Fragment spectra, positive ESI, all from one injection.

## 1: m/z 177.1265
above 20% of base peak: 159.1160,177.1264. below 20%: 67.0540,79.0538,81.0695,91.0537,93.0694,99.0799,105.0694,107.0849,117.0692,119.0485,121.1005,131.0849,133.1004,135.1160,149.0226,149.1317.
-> Fragment formulas: 159.1160 C12H15+, 133.1004 C10H13+, 93.0694 C7H9+, 81.0695 C6H9+. Ion formula C12H17O+; adduct and structure open. RT = 8.4 min

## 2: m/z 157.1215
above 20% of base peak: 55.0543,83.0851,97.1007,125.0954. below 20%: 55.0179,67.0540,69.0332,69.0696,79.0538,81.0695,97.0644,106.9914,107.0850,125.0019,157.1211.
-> Ion formula C9H17O2+; adduct and structure open. RT = 8.5 min

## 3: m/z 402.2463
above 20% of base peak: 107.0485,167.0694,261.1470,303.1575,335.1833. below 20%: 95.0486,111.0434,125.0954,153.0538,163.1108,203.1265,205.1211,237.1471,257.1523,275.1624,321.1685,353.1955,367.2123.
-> Ion C20H36NO7+, likely [M+NH4]+ of C20H32O7; structure open. RT = 8.5 min

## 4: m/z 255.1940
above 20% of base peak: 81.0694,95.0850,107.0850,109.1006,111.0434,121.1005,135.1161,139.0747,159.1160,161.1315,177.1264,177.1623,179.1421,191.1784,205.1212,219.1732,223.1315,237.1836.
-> Ion formula C15H27O3+; adduct and structure open. RT = 8.5 min

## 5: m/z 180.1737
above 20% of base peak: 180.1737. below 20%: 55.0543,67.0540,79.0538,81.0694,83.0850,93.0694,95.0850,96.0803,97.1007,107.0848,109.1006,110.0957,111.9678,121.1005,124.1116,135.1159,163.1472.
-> Ion formula C12H22N+; adduct and structure open. May be an in-source fragment. RT = 8.5 min

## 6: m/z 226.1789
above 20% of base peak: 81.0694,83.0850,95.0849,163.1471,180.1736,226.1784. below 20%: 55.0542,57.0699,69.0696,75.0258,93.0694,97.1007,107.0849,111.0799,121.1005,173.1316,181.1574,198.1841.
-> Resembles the [M+H-H2O]+ spectrum of FA 13:1;O2 (m/z 227.1642); the precursor differs by +HN -O. That gives C13H24NO2+. Probably O replaced by NH (such as acid to amide); the site is not known. Treat the relationship as a lead only. RT = 8.6 min

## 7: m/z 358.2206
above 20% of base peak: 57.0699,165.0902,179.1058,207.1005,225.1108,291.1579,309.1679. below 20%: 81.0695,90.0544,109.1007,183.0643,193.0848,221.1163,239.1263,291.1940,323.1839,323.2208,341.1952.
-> Ion C18H32NO6+, likely [M+NH4]+ of C18H28O6; structure open. RT = 8.6 min

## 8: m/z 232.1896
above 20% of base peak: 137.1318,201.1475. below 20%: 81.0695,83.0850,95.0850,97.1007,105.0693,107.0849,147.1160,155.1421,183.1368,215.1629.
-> Ion formula C12H26NO3+; adduct and structure open. RT = 8.6 min

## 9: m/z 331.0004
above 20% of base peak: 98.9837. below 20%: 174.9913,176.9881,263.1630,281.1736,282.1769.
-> Not annotated. RT = 8.6 min

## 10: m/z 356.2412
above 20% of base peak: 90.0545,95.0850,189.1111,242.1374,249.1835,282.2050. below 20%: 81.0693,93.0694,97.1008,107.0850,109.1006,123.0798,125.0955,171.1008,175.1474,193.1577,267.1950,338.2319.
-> Ion C19H34NO5+, likely [M+H]+ of C19H33NO5; structure open. Likely class: Carboxylic acids and derivatives. RT = 8.6 min

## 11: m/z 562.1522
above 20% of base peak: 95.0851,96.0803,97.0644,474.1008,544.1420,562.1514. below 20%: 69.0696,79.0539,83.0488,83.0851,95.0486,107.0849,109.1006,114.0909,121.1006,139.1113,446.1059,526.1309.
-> Precursor ion composition C26H28NO13+; no structure assigned. RT = 8.7 min

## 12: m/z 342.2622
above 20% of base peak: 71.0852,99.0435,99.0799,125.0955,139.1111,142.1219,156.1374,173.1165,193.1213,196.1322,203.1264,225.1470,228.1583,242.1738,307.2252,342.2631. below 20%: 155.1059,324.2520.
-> Fragments: 228.1583 C12H22NO3+, 196.1322 C11H18NO2+, 142.1219 C8H16NO+, 99.0799 C6H11O+. Best ion formula, uncertain: C19H36NO4+. RT = 8.7 min

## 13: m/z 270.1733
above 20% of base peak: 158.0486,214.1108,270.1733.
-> Ion C12H24N5S+, likely [M+H]+ of C12H23N5S; structure open. Likely class: Triazines. RT = 8.7 min.
Ranked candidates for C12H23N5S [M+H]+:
CSc1nc(NC(C)(C)C)nc(NC(C)(C)C)n1, p=0.45
not listed, p=0.55

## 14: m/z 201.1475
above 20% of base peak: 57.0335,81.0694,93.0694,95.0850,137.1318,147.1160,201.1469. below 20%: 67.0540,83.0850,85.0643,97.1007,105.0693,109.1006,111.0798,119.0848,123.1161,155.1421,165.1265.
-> Main product ions: 137.1318 C10H17+, 57.0335 C3H5O+. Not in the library, but it fragments like FA 12:2;O2 offset by -27.9949 = -CO. So [M+H]+ of C11H20O3. The link is tentative. RT = 8.7 min

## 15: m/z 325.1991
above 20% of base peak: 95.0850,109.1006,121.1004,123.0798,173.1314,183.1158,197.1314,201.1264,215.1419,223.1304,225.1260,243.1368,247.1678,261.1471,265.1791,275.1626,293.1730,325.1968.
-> No confident match or formula. RT = 8.8 min

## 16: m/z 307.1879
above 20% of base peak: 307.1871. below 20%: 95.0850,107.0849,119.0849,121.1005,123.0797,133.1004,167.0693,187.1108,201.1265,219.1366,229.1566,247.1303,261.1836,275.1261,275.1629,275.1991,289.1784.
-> Ion formula C18H27O4+; adduct and structure open. RT = 8.8 min

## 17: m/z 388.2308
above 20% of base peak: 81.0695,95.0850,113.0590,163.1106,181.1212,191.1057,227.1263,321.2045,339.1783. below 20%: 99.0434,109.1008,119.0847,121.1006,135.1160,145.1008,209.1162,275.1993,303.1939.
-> Ion C19H34NO7+, likely [M+NH4]+ of C19H30O7; structure open. RT = 8.9 min

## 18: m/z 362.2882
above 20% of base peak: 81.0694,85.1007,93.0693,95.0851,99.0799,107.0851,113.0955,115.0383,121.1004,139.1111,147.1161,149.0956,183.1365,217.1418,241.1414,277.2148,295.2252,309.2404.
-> Ion C19H40NO5+, likely [M+NH4]+ of C19H36O5; structure open. RT = 8.9 min

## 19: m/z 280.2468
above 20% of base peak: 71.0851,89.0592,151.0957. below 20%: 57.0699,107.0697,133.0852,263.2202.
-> Ion C14H34NO4+, likely [M+NH4]+ of C14H30O4; structure open. RT = 9.0 min.
Ranked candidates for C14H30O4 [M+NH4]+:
2-[2-(2-octoxyethoxy)ethoxy]ethanol, CCCCCCCCOCCOCCOCCO, p=0.43
not listed, p=0.57

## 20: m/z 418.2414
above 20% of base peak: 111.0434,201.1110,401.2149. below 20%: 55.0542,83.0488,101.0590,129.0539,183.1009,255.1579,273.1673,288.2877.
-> Assigned ions: 401.2149 C20H33O8+, 201.1110 C10H17O4+, 111.0434 C6H7O2+. Ion formula C20H36NO8+; adduct and structure open. RT = 9.0 min

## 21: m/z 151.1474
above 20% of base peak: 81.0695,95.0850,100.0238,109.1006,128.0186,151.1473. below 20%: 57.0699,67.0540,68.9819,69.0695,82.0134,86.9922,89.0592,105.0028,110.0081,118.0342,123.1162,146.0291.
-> Ion formula C11H19+; adduct and structure open. RT = 9.0 min

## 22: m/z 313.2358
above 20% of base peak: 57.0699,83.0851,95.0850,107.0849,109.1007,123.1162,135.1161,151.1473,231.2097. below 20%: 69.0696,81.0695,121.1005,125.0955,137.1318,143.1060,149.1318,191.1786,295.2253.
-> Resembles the [M+H]+ spectrum of Nephrosteranic acid (CCCCCCCCCCCC1OC(=O)C(C)C1C(=O)O, m/z 299.2217); the precursor differs by +CH2. That gives C18H32O4 ([M+H]+). The scaffold is a hypothesis. RT = 9.0 min

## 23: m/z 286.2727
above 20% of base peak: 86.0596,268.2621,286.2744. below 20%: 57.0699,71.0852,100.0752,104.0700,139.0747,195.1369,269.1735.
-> Ion C17H36NO2+, likely [M+H]+ of C17H35NO2; structure open. RT = 9.0 min

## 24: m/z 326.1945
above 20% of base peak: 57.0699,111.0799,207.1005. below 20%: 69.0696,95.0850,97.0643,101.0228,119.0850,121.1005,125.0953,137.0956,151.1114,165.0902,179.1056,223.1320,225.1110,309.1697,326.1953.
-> Best ion formula, uncertain: C17H28NO5+. RT = 9.1 min

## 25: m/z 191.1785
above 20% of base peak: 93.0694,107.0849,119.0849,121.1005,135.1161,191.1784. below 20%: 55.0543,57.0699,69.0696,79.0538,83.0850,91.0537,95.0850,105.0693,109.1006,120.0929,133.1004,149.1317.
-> Ion formula C14H23+; adduct and structure open. May be an in-source fragment. RT = 9.1 min

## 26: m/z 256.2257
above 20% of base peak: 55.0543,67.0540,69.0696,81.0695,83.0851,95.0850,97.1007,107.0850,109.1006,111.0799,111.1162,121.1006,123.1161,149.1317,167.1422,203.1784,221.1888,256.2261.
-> Ion formula C15H30NO2+; adduct and structure open. RT = 9.1 min

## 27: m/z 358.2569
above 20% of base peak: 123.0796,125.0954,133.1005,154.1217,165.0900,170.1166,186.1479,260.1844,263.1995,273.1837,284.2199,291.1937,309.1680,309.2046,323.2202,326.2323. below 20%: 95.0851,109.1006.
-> Ion formula C19H36NO5+; adduct and structure open. RT = 9.1 min

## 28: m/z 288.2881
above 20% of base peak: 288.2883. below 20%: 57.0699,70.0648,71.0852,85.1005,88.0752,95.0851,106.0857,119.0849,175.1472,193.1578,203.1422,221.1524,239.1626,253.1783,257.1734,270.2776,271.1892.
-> Main product ions: 270.2776 C17H36NO+, 57.0699 C4H9+. Ion formula C17H38NO2+; adduct and structure open. RT = 9.2 min

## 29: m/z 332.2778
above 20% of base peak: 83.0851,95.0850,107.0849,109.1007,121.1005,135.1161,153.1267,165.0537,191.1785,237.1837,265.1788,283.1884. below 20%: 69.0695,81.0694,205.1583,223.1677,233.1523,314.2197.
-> Ion C18H38NO4+, likely [M+NH4]+ of C18H34O4; structure open. RT = 9.2 min

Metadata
Source given for the study: environmental samples
Method: laboratory 30
Extract: PPL solid-phase extraction
Material: algae extract 15% in marine DOM
Project: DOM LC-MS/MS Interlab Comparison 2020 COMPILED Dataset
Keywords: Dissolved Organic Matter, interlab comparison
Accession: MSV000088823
